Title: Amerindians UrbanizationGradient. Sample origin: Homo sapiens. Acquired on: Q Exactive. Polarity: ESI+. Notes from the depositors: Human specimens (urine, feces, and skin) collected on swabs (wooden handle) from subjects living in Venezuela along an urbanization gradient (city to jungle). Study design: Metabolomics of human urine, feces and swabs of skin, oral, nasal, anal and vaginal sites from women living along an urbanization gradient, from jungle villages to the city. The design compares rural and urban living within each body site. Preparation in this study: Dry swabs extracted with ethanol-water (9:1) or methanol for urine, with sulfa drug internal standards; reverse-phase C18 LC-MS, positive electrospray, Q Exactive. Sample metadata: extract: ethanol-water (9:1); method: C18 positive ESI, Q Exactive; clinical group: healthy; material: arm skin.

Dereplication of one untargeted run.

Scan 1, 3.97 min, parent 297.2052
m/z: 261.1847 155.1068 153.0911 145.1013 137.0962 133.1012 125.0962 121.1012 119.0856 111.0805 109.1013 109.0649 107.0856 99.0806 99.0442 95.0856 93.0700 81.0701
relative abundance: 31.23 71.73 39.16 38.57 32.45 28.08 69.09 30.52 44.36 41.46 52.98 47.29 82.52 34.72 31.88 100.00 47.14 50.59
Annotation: Tentative composition C17H29O4+. (p = 0.56).
Peaks:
- 261.1847 = C17H25O2+ (2 H2O lost)
- 155.1068 = C9H15O2+ (C8H14O2 lost)
- 153.0911 = C9H13O2+ (C8H16O2 lost)
- 145.1013 = C11H13+ (C6H16O4 lost)
- 137.0962 = C9H13O+ (C8H16O3 lost)
- 119.0856 = C9H11+ (C8H18O4 lost)
- 111.0805 = C7H11O+ (C10H18O3 lost)
- 109.1013 = C8H13+ (C9H16O4 lost)
- 109.0649 = C7H9O+ (C10H20O3 lost)
- 107.0856 = C8H11+ (C9H18O4 lost)
- 99.0806 = C6H11O+ (C11H18O3 lost)
- 99.0442 = C5H7O2+ (C12H22O2 lost)
- 95.0856 = C7H11+
- 93.0700 = C7H9+
- 81.0701 = C6H9+

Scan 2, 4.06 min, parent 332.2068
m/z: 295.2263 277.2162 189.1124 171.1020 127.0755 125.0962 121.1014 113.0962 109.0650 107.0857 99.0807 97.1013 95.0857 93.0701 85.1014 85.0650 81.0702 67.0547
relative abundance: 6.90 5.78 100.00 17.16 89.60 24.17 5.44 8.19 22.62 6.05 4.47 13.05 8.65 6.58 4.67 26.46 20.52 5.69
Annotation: Likely formula C16H26O6 ([M+NH4]+, ion C16H30NO6+). (p = 0.93).
Peaks:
- 189.1124 = C9H17O4+ (C7H13NO2 lost)
- 171.1020 = C9H15O3+ (C7H15NO3 lost)
- 127.0755 = C7H11O2+
- 113.0962 = C7H13O+
- 109.0650 = C7H9O+
- 107.0857 = C8H11+
- 99.0807 = C6H11O+
- 97.1013 = C7H13+
- 95.0857 = C7H11+
- 93.0701 = C7H9+
- 85.1014 = C6H13+
- 85.0650 = C5H9O+
- 81.0702 = C6H9+
- 67.0547 = C5H7+

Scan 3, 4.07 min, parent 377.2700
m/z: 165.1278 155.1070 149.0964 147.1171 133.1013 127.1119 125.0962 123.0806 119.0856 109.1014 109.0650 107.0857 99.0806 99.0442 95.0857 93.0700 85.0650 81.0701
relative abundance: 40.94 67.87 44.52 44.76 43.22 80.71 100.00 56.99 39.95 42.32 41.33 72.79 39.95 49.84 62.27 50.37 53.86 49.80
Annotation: Tentative composition C23H37O4+. Another ion of the same compound would help confirm this. (p = 0.73).
Peaks:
- 165.1278 = C11H17O+
- 155.1070 = C9H15O2+
- 147.1171 = C11H15+
- 127.1119 = C8H15O+
- 119.0856 = C9H11+
- 109.1014 = C8H13+
- 109.0650 = C7H9O+
- 107.0857 = C8H11+
- 99.0806 = C6H11O+
- 99.0442 = C5H7O2+
- 95.0857 = C7H11+
- 93.0700 = C7H9+
- 85.0650 = C5H9O+
- 81.0701 = C6H9+

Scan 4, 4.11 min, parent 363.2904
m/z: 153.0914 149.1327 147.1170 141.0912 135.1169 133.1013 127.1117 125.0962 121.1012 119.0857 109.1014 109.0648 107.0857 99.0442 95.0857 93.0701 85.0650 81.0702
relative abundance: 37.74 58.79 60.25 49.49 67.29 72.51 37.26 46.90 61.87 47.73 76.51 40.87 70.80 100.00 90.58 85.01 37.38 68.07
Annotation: Tentative composition C23H39O3+. (p = 0.77).
Peaks:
- 153.0914 = C9H13O2+
- 149.1327 = C11H17+
- 147.1170 = C11H15+
- 141.0912 = C8H13O2+
- 135.1169 = C10H15+
- 127.1117 = C8H15O+
- 119.0857 = C9H11+
- 109.1014 = C8H13+
- 109.0648 = C7H9O+
- 107.0857 = C8H11+
- 99.0442 = C5H7O2+
- 95.0857 = C7H11+
- 93.0701 = C7H9+
- 85.0650 = C5H9O+
- 81.0702 = C6H9+

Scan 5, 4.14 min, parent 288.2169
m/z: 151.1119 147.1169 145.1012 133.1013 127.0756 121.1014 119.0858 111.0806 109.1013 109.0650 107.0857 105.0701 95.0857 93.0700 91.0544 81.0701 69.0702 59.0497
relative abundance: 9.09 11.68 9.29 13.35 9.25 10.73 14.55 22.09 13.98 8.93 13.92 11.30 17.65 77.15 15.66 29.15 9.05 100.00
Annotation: Composition C15H30NO4+; not identified further. (p = 1.00).
Peaks:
- 151.1119 = C10H15O+ (C5H15NO3 lost)
- 147.1169 = C11H15+ (C4H15NO4 lost)
- 145.1012 = C11H13+ (C4H17NO4 lost)
- 127.0756 = C7H11O2+ (C8H19NO2 lost)
- 119.0858 = C9H11+ (C6H19NO4 lost)
- 111.0806 = C7H11O+ (C8H19NO3 lost)
- 109.1013 = C8H13+ (C7H17NO4 lost)
- 109.0650 = C7H9O+ (C8H21NO3 lost)
- 107.0857 = C8H11+ (C7H19NO4 lost)
- 105.0701 = C8H9+ (C7H21NO4 lost)
- 95.0857 = C7H11+ (C8H19NO4 lost)
- 93.0700 = C7H9+ (C8H21NO4 lost)
- 91.0544 = C7H7+ (C8H23NO4 lost)
- 81.0701 = C6H9+
- 69.0702 = C5H9+
- 59.0497 = C3H7O+

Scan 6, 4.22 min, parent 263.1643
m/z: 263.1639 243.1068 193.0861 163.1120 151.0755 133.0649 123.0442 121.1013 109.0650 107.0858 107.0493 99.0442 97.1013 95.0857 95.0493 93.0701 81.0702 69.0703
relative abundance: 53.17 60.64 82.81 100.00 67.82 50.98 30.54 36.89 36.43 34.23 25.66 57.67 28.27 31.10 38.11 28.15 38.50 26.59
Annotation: Composition C16H23O3+; not identified further. (p = 1.00).
Peaks:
- 263.1639 = C16H23O3+ (precursor)
- 193.0861 = C11H13O3+ (C5H10 lost)
- 163.1120 = C11H15O+ (C5H8O2 lost)
- 151.0755 = C9H11O2+ (C7H12O lost)
- 133.0649 = C9H9O+ (C7H14O2 lost)
- 123.0442 = C7H7O2+ (C9H16O lost)
- 109.0650 = C7H9O+ (C9H14O2 lost)
- 107.0858 = C8H11+ (C8H12O3 lost)
- 107.0493 = C7H7O+ (C9H16O2 lost)
- 99.0442 = C5H7O2+ (C11H16O lost)
- 97.1013 = C7H13+ (C9H10O3 lost)
- 95.0857 = C7H11+ (C9H12O3 lost)
- 95.0493 = C6H7O+ (C10H16O2 lost)
- 93.0701 = C7H9+ (C9H14O3 lost)
- 81.0702 = C6H9+ (C10H14O3 lost)
- 69.0703 = C5H9+ (C11H14O3 lost)

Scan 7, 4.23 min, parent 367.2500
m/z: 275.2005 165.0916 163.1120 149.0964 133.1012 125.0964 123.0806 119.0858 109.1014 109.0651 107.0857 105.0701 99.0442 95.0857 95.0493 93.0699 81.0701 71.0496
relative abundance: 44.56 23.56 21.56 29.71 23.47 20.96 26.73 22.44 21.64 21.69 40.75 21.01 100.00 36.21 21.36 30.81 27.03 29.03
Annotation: Composition C21H35O5+; not identified further. (p = 0.99).
Peaks:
- 275.2005 = C18H27O2+ (C3H8O3 lost)
- 165.0916 = C10H13O2+
- 163.1120 = C11H15O+
- 119.0858 = C9H11+
- 109.1014 = C8H13+
- 109.0651 = C7H9O+
- 107.0857 = C8H11+
- 105.0701 = C8H9+
- 99.0442 = C5H7O2+
- 95.0857 = C7H11+
- 95.0493 = C6H7O+
- 93.0699 = C7H9+
- 81.0701 = C6H9+
- 71.0496 = C4H7O+

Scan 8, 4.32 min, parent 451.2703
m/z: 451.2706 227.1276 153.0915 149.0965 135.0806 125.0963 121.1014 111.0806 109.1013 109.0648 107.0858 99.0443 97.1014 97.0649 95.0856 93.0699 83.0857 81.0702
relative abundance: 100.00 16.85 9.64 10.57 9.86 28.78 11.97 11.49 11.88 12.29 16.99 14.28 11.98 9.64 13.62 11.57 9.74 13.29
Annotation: Composition C25H39O7+; not identified further. (p = 0.93).
Peaks:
- 451.2706 = C25H39O7+ (precursor)
- 227.1276 = C12H19O4+
- 153.0915 = C9H13O2+
- 111.0806 = C7H11O+
- 109.1013 = C8H13+
- 109.0648 = C7H9O+
- 107.0858 = C8H11+
- 99.0443 = C5H7O2+
- 97.1014 = C7H13+
- 97.0649 = C6H9O+
- 95.0856 = C7H11+
- 93.0699 = C7H9+
- 83.0857 = C6H11+
- 81.0702 = C6H9+

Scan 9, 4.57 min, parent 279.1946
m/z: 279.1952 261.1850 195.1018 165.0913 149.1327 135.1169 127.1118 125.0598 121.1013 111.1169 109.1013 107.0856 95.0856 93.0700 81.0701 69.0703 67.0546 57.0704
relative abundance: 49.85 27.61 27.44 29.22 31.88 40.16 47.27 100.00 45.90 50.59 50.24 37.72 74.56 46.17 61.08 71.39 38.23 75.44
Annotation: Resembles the [M+H]+ spectrum of FA 18:4 (m/z 277.2162); the precursor differs by +O -CH2. Ion C17H27O3+, neutral C17H26O3. The scaffold is a hypothesis.
Peaks:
- 279.1952 = C17H27O3+ (precursor)
- 261.1850 = C17H25O2+ (H2O lost)
- 165.0913 = C10H13O2+ (C7H14O lost)
- 149.1327 = C11H17+ (C6H10O3 lost)
- 135.1169 = C10H15+ (C7H12O3 lost)
- 125.0598 = C7H9O2+ (C10H18O lost)
- 109.1013 = C8H13+ (C9H14O3 lost)
- 107.0856 = C8H11+ (C9H16O3 lost)
- 95.0856 = C7H11+ (C10H16O3 lost)
- 93.0700 = C7H9+ (C10H18O3 lost)
- 81.0701 = C6H9+ (C11H18O3 lost)
- 69.0703 = C5H9+
- 67.0546 = C5H7+
- 57.0704 = C4H9+

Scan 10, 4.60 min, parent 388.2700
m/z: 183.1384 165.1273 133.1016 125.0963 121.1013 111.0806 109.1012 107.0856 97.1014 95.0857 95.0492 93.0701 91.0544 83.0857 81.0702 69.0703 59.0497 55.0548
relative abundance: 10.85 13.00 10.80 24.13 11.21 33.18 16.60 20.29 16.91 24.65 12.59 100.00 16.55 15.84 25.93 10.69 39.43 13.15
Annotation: Likely formula C20H34O6 ([M+NH4]+, ion C20H38NO6+). (p = 0.83).
Peaks:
- 183.1384 = C11H19O2+
- 165.1273 = C11H17O+
- 111.0806 = C7H11O+
- 109.1012 = C8H13+
- 107.0856 = C8H11+
- 97.1014 = C7H13+
- 95.0857 = C7H11+
- 95.0492 = C6H7O+
- 93.0701 = C7H9+
- 91.0544 = C7H7+
- 83.0857 = C6H11+
- 81.0702 = C6H9+
- 69.0703 = C5H9+
- 59.0497 = C3H7O+
- 55.0548 = C4H7+

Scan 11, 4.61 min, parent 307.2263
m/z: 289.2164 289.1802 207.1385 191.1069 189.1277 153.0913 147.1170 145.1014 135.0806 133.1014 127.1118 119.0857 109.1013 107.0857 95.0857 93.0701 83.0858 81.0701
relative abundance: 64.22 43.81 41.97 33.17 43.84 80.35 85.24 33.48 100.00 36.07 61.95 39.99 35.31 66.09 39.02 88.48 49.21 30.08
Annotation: Composition C19H31O3+; not identified further. (p = 1.00).
Peaks:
- 289.2164 = C19H29O2+ (H2O lost)
- 207.1385 = C13H19O2+ (C6H12O lost)
- 191.1069 = C12H15O2+ (C7H16O lost)
- 189.1277 = C13H17O+ (C6H14O2 lost)
- 153.0913 = C9H13O2+ (C10H18O lost)
- 147.1170 = C11H15+ (C8H16O3 lost)
- 145.1014 = C11H13+ (C8H18O3 lost)
- 127.1118 = C8H15O+ (C11H16O2 lost)
- 119.0857 = C9H11+ (C10H20O3 lost)
- 109.1013 = C8H13+ (C11H18O3 lost)
- 107.0857 = C8H11+
- 95.0857 = C7H11+
- 93.0701 = C7H9+
- 83.0858 = C6H11+
- 81.0701 = C6H9+

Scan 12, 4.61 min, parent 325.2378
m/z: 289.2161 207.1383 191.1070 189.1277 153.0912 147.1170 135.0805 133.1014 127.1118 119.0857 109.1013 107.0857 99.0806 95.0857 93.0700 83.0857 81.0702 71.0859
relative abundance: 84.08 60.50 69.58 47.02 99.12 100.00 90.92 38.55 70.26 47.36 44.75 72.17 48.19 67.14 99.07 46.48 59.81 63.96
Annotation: Likely formula C19H32O4 ([M+H]+, ion C19H33O4+). (p = 0.86).
Peaks:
- 289.2161 = C19H29O2+ (2 H2O lost)
- 207.1383 = C13H19O2+ (C6H14O2 lost)
- 153.0912 = C9H13O2+ (C10H20O2 lost)
- 147.1170 = C11H15+ (C8H18O4 lost)
- 127.1118 = C8H15O+ (C11H18O3 lost)
- 119.0857 = C9H11+
- 109.1013 = C8H13+
- 107.0857 = C8H11+
- 99.0806 = C6H11O+
- 95.0857 = C7H11+
- 93.0700 = C7H9+
- 83.0857 = C6H11+
- 81.0702 = C6H9+
- 71.0859 = C5H11+

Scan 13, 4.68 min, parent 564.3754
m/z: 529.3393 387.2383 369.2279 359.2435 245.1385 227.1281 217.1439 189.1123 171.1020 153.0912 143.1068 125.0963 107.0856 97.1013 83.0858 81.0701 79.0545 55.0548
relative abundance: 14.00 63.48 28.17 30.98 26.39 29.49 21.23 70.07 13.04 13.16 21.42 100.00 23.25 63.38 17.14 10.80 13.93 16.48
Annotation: Likely formula C28H50O10 ([M+NH4]+, ion C28H54NO10+). (p = 0.95).
Peaks:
- 529.3393 = C28H49O9+ (H2O + NH3 lost)
- 387.2383 = C20H35O7+ (C8H19NO3 lost)
- 359.2435 = C19H35O6+
- 245.1385 = C12H21O5+
- 227.1281 = C12H19O4+
- 217.1439 = C11H21O4+
- 189.1123 = C9H17O4+
- 171.1020 = C9H15O3+
- 153.0912 = C9H13O2+
- 143.1068 = C8H15O2+
- 107.0856 = C8H11+
- 97.1013 = C7H13+
- 83.0858 = C6H11+
- 81.0701 = C6H9+
- 79.0545 = C6H7+
- 55.0548 = C4H7+

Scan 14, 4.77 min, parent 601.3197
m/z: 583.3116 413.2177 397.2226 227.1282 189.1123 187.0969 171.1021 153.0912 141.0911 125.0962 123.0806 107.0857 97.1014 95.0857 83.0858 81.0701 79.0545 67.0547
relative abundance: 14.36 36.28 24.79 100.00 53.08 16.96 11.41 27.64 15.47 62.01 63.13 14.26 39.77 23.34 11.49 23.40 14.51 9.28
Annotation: Likely formula C30H48O12 ([M+H]+, ion C30H49O12+). (p = 0.93).
Peaks:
- 583.3116 = C30H47O11+ (H2O lost)
- 413.2177 = C21H33O8+ (C9H16O4 lost)
- 397.2226 = C21H33O7+
- 227.1282 = C12H19O4+
- 189.1123 = C9H17O4+
- 187.0969 = C9H15O4+
- 171.1021 = C9H15O3+
- 153.0912 = C9H13O2+
- 141.0911 = C8H13O2+
- 107.0857 = C8H11+
- 97.1014 = C7H13+
- 95.0857 = C7H11+
- 83.0858 = C6H11+
- 81.0701 = C6H9+
- 79.0545 = C6H7+
- 67.0547 = C5H7+

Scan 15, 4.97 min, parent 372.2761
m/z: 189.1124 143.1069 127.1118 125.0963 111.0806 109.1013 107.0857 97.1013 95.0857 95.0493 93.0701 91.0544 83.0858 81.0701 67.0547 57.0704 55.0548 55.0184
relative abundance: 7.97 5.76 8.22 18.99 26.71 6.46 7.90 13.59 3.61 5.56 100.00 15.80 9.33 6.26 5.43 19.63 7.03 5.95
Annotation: Tentative composition C20H38NO5+. (p = 0.86).
Peaks:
- 189.1124 = C9H17O4+ (C11H21NO lost)
- 143.1069 = C8H15O2+
- 127.1118 = C8H15O+
- 111.0806 = C7H11O+
- 109.1013 = C8H13+
- 107.0857 = C8H11+
- 97.1013 = C7H13+
- 95.0493 = C6H7O+
- 93.0701 = C7H9+
- 91.0544 = C7H7+
- 83.0858 = C6H11+
- 81.0701 = C6H9+
- 67.0547 = C5H7+
- 57.0704 = C4H9+
- 55.0548 = C4H7+
- 55.0184 = C3H3O+

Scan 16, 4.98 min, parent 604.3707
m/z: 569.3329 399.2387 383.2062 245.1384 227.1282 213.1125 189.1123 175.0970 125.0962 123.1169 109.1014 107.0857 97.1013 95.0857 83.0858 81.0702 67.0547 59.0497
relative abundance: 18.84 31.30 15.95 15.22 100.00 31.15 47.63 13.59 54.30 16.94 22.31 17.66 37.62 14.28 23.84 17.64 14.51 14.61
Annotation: Likely formula C30H50O11 ([M+NH4]+, ion C30H54NO11+). (p = 0.99).
Peaks:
- 569.3329 = C30H49O10+ (H2O + NH3 lost)
- 399.2387 = C21H35O7+
- 383.2062 = C20H31O7+
- 245.1384 = C12H21O5+
- 227.1282 = C12H19O4+
- 213.1125 = C11H17O4+
- 189.1123 = C9H17O4+
- 175.0970 = C8H15O4+
- 123.1169 = C9H15+
- 109.1014 = C8H13+
- 107.0857 = C8H11+
- 97.1013 = C7H13+
- 95.0857 = C7H11+
- 83.0858 = C6H11+
- 81.0702 = C6H9+
- 67.0547 = C5H7+
- 59.0497 = C3H7O+

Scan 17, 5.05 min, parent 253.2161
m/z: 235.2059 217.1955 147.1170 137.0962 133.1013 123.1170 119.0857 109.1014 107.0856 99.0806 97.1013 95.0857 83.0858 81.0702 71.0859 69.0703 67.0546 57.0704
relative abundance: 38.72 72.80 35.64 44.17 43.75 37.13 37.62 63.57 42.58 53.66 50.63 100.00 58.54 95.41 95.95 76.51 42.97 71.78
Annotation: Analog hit: FA 18:1 | [M+H]+ | delta -30.0470 | -C2H6. That gives C16H28O2 ([M+H]+). The formula is firmer than the structure.
Peaks:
- 235.2059 = C16H27O+ (H2O lost)
- 217.1955 = C16H25+ (2 H2O lost)
- 137.0962 = C9H13O+ (C7H16O lost)
- 123.1170 = C9H15+ (C7H14O2 lost)
- 119.0857 = C9H11+ (C7H18O2 lost)
- 109.1014 = C8H13+ (C8H16O2 lost)
- 107.0856 = C8H11+ (C8H18O2 lost)
- 99.0806 = C6H11O+ (C10H18O lost)
- 97.1013 = C7H13+ (C9H16O2 lost)
- 95.0857 = C7H11+ (C9H18O2 lost)
- 83.0858 = C6H11+ (C10H18O2 lost)
- 81.0702 = C6H9+ (C10H20O2 lost)
- 71.0859 = C5H11+ (C11H18O2 lost)
- 69.0703 = C5H9+ (C11H20O2 lost)
- 67.0546 = C5H7+ (C11H22O2 lost)
- 57.0704 = C4H9+ (C12H20O2 lost)

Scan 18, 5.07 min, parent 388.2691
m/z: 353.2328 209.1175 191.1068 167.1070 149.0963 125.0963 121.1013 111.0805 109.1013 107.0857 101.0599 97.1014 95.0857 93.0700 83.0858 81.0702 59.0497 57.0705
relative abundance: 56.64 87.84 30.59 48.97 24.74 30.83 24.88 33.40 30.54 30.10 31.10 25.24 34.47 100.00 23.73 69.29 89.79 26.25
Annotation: Tentative composition C20H38NO6+. (p = 0.89).
Peaks:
- 353.2328 = C20H33O5+ (H2O + NH3 lost)
- 209.1175 = C12H17O3+ (C8H21NO3 lost)
- 191.1068 = C12H15O2+ (C8H23NO4 lost)
- 167.1070 = C10H15O2+
- 111.0805 = C7H11O+
- 109.1013 = C8H13+
- 107.0857 = C8H11+
- 101.0599 = C5H9O2+
- 97.1014 = C7H13+
- 95.0857 = C7H11+
- 93.0700 = C7H9+
- 83.0858 = C6H11+
- 81.0702 = C6H9+
- 59.0497 = C3H7O+
- 57.0705 = C4H9+

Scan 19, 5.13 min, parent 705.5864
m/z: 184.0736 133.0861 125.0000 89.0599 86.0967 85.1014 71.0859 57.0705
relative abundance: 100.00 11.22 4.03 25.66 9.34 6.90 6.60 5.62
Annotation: SM 34:0;O2, C39H81N2O6P, [M+H]+; sphingomyelin by its class-specific fragments. Only the total of carbons and double bonds is known.
Peaks:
- 184.0736 = C5H15NO4P+
- 125.0000 = C2H6O4P+
- 86.0967 = C5H12N+
- 85.1014 = C6H13+
- 71.0859 = C5H11+
- 57.0705 = C4H9+

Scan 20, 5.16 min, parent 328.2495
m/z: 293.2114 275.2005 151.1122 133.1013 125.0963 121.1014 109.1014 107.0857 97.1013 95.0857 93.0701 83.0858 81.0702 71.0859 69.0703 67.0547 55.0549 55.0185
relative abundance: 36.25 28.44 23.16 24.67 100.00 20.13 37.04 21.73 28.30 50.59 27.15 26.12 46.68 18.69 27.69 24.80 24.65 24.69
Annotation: Likely formula C18H30O4 ([M+NH4]+, ion C18H34NO4+). (p = 0.97).
Peaks:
- 293.2114 = C18H29O3+ (H2O + NH3 lost)
- 275.2005 = C18H27O2+ (2 H2O + NH3 lost)
- 151.1122 = C10H15O+ (C8H19NO3 lost)
- 109.1014 = C8H13+
- 107.0857 = C8H11+
- 97.1013 = C7H13+
- 95.0857 = C7H11+
- 93.0701 = C7H9+
- 83.0858 = C6H11+
- 81.0702 = C6H9+
- 71.0859 = C5H11+
- 69.0703 = C5H9+
- 67.0547 = C5H7+
- 55.0549 = C4H7+
- 55.0185 = C3H3O+

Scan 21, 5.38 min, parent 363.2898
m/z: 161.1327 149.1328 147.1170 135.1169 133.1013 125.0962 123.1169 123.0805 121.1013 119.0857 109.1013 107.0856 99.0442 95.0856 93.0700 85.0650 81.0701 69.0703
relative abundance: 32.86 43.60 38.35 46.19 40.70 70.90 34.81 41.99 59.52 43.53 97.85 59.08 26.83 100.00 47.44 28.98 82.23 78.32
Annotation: Composition C23H39O3+; not identified further. (p = 0.99).
Peaks:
- 161.1327 = C12H17+
- 149.1328 = C11H17+
- 147.1170 = C11H15+
- 135.1169 = C10H15+
- 123.1169 = C9H15+
- 119.0857 = C9H11+
- 109.1013 = C8H13+
- 107.0856 = C8H11+
- 99.0442 = C5H7O2+
- 95.0856 = C7H11+
- 93.0700 = C7H9+
- 85.0650 = C5H9O+
- 81.0701 = C6H9+
- 69.0703 = C5H9+

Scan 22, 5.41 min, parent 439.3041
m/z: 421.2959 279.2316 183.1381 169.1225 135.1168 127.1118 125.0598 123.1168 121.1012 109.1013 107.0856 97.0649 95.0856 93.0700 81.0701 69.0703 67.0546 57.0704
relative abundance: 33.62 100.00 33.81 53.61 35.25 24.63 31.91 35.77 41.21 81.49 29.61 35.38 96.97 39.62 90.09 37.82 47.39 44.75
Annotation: Formula only (level 4): ion C25H43O6+; adduct uncertain.
Peaks:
- 421.2959 = C25H41O5+ (H2O lost)
- 279.2316 = C18H31O2+ (C7H12O4 lost)
- 183.1381 = C11H19O2+
- 169.1225 = C10H17O2+
- 135.1168 = C10H15+
- 127.1118 = C8H15O+
- 125.0598 = C7H9O2+
- 123.1168 = C9H15+
- 109.1013 = C8H13+
- 107.0856 = C8H11+
- 97.0649 = C6H9O+
- 95.0856 = C7H11+
- 93.0700 = C7H9+
- 81.0701 = C6H9+
- 69.0703 = C5H9+
- 67.0546 = C5H7+
- 57.0704 = C4H9+

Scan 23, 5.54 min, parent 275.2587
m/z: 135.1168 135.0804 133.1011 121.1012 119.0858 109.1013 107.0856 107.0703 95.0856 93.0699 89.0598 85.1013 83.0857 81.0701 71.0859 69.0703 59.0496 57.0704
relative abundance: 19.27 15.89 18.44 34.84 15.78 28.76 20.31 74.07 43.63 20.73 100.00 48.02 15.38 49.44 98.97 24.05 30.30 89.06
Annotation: Composition C16H35O3+; not identified further. (p = 0.91).
Peaks:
- 135.1168 = C10H15+ (C6H20O3 lost)
- 109.1013 = C8H13+ (C8H22O3 lost)
- 107.0856 = C8H11+ (C8H24O3 lost)
- 107.0703 = C4H11O3+ (C12H24 lost)
- 95.0856 = C7H11+ (C9H24O3 lost)
- 93.0699 = C7H9+ (C9H26O3 lost)
- 85.1013 = C6H13+ (C10H22O3 lost)
- 83.0857 = C6H11+ (C10H24O3 lost)
- 81.0701 = C6H9+ (C10H26O3 lost)
- 71.0859 = C5H11+
- 69.0703 = C5H9+
- 59.0496 = C3H7O+
- 57.0704 = C4H9+
Possible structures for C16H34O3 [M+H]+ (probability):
- 2-(2-dodecoxyethoxy)ethanol, CCCCCCCCCCCCOCCOCCO (0.13)
- other (0.87)

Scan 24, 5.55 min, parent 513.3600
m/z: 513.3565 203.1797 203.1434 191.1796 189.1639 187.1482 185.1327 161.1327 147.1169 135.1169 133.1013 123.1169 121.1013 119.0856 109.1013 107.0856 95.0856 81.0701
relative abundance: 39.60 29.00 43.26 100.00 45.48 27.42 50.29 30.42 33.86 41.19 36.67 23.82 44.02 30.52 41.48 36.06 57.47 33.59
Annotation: Precursor ion composition C32H49O5+; no structure assigned.
Peaks:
- 513.3565 = C32H49O5+ (precursor)
- 203.1797 = C15H23+
- 203.1434 = C14H19O+
- 191.1796 = C14H23+
- 189.1639 = C14H21+
- 187.1482 = C14H19+
- 185.1327 = C14H17+
- 161.1327 = C12H17+
- 147.1169 = C11H15+
- 135.1169 = C10H15+
- 123.1169 = C9H15+
- 119.0856 = C9H11+
- 109.1013 = C8H13+
- 107.0856 = C8H11+
- 95.0856 = C7H11+
- 81.0701 = C6H9+

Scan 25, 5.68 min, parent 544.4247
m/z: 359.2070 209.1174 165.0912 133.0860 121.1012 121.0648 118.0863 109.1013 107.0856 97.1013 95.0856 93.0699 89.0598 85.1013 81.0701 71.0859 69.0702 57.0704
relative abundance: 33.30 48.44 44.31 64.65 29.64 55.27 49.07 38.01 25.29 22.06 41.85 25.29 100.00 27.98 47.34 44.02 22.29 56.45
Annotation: Composition C30H58NO7+; not identified further. (p = 1.00).
Peaks:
- 359.2070 = C18H31O7+ (C12H27N lost)
- 209.1174 = C12H17O3+
- 165.0912 = C10H13O2+
- 121.0648 = C8H9O+
- 109.1013 = C8H13+
- 107.0856 = C8H11+
- 97.1013 = C7H13+
- 95.0856 = C7H11+
- 93.0699 = C7H9+
- 85.1013 = C6H13+
- 81.0701 = C6H9+
- 71.0859 = C5H11+
- 69.0702 = C5H9+
- 57.0704 = C4H9+

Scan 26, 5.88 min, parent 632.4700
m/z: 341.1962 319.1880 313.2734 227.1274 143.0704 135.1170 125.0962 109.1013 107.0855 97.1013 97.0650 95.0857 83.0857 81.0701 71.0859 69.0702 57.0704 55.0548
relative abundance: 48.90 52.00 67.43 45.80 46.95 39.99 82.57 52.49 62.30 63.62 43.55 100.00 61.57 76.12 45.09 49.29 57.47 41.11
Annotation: Composition C34H66NO9+; not identified further. (p = 0.99).
Peaks:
- 341.1962 = C18H29O6+
- 313.2734 = C19H37O3+
- 227.1274 = C12H19O4+
- 143.0704 = C7H11O3+
- 135.1170 = C10H15+
- 109.1013 = C8H13+
- 107.0855 = C8H11+
- 97.1013 = C7H13+
- 97.0650 = C6H9O+
- 95.0857 = C7H11+
- 83.0857 = C6H11+
- 81.0701 = C6H9+
- 71.0859 = C5H11+
- 69.0702 = C5H9+
- 57.0704 = C4H9+
- 55.0548 = C4H7+

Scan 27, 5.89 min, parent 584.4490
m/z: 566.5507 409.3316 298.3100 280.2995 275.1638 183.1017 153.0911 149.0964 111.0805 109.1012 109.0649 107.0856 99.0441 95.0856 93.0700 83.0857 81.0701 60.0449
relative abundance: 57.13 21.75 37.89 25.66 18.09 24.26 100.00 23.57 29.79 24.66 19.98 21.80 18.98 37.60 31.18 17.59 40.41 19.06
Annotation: Composition C33H62NO7+; not identified further. (p = 0.93).
Peaks:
- 409.3316 = C25H45O4+ (C8H17NO3 lost)
- 298.3100 = C19H40NO+
- 280.2995 = C19H38N+
- 275.1638 = C17H23O3+
- 183.1017 = C10H15O3+
- 153.0911 = C9H13O2+
- 111.0805 = C7H11O+
- 109.1012 = C8H13+
- 109.0649 = C7H9O+
- 107.0856 = C8H11+
- 99.0441 = C5H7O2+
- 95.0856 = C7H11+
- 93.0700 = C7H9+
- 83.0857 = C6H11+
- 81.0701 = C6H9+

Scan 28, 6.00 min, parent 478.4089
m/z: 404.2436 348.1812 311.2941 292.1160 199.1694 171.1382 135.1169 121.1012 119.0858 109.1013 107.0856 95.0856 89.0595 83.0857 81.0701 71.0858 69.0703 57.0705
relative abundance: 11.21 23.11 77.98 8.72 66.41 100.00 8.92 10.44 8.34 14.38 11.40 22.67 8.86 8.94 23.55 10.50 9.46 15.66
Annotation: Likely formula C26H52O6 ([M+NH4]+, ion C26H56NO6+). Likely class: Fatty Acyls. (p = 0.95).
Peaks:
- 199.1694 = C12H23O2+
- 171.1382 = C10H19O2+
- 135.1169 = C10H15+
- 119.0858 = C9H11+
- 109.1013 = C8H13+
- 107.0856 = C8H11+
- 95.0856 = C7H11+
- 83.0857 = C6H11+
- 81.0701 = C6H9+
- 71.0858 = C5H11+
- 69.0703 = C5H9+
- 57.0705 = C4H9+
Possible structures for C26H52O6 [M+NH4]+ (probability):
- 2-[2-[2-(2-octoxyethoxy)ethoxy]ethoxy]ethyl decanoate, CCCCCCCCCC(=O)OCCOCCOCCOCCOCCCCCCCC (0.07)
- 2-[2-[2-(2-hydroxyethoxy)ethoxy]ethoxy]ethyl octadecanoate, CCCCCCCCCCCCCCCCCC(=O)OCCOCCOCCOCCO (0.06)
- 2-[2-[2-(2-decoxyethoxy)ethoxy]ethoxy]ethyl octanoate, CCCCCCCCCCOCCOCCOCCOCCOC(=O)CCCCCCC (0.04)
- other (0.83)

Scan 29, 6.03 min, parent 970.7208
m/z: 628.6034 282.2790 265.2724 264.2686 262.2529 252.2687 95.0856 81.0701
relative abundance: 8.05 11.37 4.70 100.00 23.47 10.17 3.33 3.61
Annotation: Likely formula C54H99NO13 ([M+H]+, ion C54H100NO13+). Likely class: Sphingolipids. (p = 0.97).
Peaks:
- 628.6034 = C42H78NO2+
- 282.2790 = C18H36NO+
- 264.2686 = C18H34N+
- 262.2529 = C18H32N+
- 252.2687 = C17H34N+
